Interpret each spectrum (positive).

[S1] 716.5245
	95.0577: 0.07
	109.0751: 0.07
	123.0914: 0.04
	158.0589: 0.16
	176.0709: 0.05 <C10H10NO2+>
	194.0838: 0.15
	239.2207: 0.04
	263.2221: 0.09 <C14H31O4+>
	264.2532: 0.10
	337.2624: 0.10 <C20H35NO3+•>
	364.2756: 0.39
	365.2816: 0.06
	438.3143: 0.06 <C25H45NO3P+>
	456.3256: 0.28 <C25H47NO4P+>
	457.3311: 0.08
	575.5010: 1.00 <C37H67O4+>
	576.5052: 0.43
	577.5086: 0.10
	599.5016: 0.38
	600.5056: 0.13
	621.4833: 0.12 <C34H70O7P+ loss of C5H5NO>
	622.4896: 0.05
Identity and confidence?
PE 34:2, C39H74NO8P, [M+H]+; phosphatidylethanolamine by its class-specific fragments. Sum composition; the individual chains are not resolved. Retention time: 7.2 min.

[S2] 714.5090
	95.0570: 0.07
	109.0737: 0.10
	121.0762: 0.07
	184.0548: 0.06
	194.0826: 0.06
	263.2216: 0.18 <C14H31O4+>
	337.2651: 0.10
	364.2745: 0.07
	456.3270: 0.08
	475.3835: 0.09
	573.4851: 0.34 <C37H65O4+>
	574.4891: 0.18
	597.4822: 0.07
	599.5027: 1.00
	600.5045: 0.50
	601.5104: 0.14
	613.4825: 0.09
	614.4873: 0.06
	621.4872: 0.18 <C34H70O7P+ loss of C5H3NO>
	711.4726: 0.07
	711.5989: 0.36
	712.6028: 0.16
Annotation?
PE 34:3, C39H72NO8P, [M+H]+; phosphatidylethanolamine by its class-specific fragments. Retention time: 6.4 min.

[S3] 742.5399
	120.9407: 0.08
	163.9872: 0.19
	236.1340: 0.10
	237.1370: 0.07
	474.3741: 0.11
	475.3797: 0.20 <C30H51O4+>
	476.3833: 0.17
	477.3866: 0.07
	500.3888: 0.07 <C28H55NO4P+>
	576.5056: 0.10
	598.4896: 0.16
	599.4985: 0.12
	600.5079: 0.06
	601.5188: 0.77 <C39H69O4+>
	602.5217: 0.34
	603.5266: 0.07
	696.4660: 0.12
	738.6200: 0.36
	739.5086: 0.16
	739.6249: 1.00
	740.5354: 0.07
	740.6284: 0.21
Annotation?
[M+H]+ of PE 36:3, C41H76NO8P (rule-based lipid annotation). Retention time: 7.0 min.

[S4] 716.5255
	95.0567: 0.04
	109.0743: 0.03
	194.0834: 0.04
	239.2211: 0.05
	263.2234: 0.07
	306.2681: 0.04
	313.2631: 0.03
	337.2648: 0.04
	364.2763: 0.06
	456.3282: 0.05
	575.5018: 1.00 <C37H67O4+>
	576.5053: 0.48
	577.5086: 0.08
	599.5029: 0.13
	600.5054: 0.05
	621.4859: 0.05 <C34H70O7P+ loss of C5H5NO>
Which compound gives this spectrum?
phosphatidylethanolamine; PE 34:2; C39H74NO8P; [M+H]+. Retention time: 6.8 min.

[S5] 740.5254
	81.0398: 0.03
	95.0576: 0.04
	109.0744: 0.03
	123.0918: 0.04
	236.1341: 0.11
	263.2231: 0.13 <C14H31O4+>
	306.2691: 0.06
	337.2654: 0.05
	461.1991: 0.04
	474.3750: 0.11
	475.3780: 0.13 <C30H51O4+>
	498.3762: 0.06
	499.3788: 0.05 <C32H51O4+>
	599.5024: 1.00 <C39H67O4+>
	600.5058: 0.51
	601.5087: 0.11
	736.6133: 0.07
	737.6133: 0.46
	738.6176: 0.14
What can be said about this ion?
[M+H]+ of PE 36:4, C41H74NO8P (rule-based lipid annotation). Retention time: 9.3 min.

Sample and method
Source: Cortinarius athabascus
MS platform: impact HD
Setting: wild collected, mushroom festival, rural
Material: mushroom fruiting body tissue
Extract: methanol
Study: Mount Pisgah Mushrooms 2019 Samples
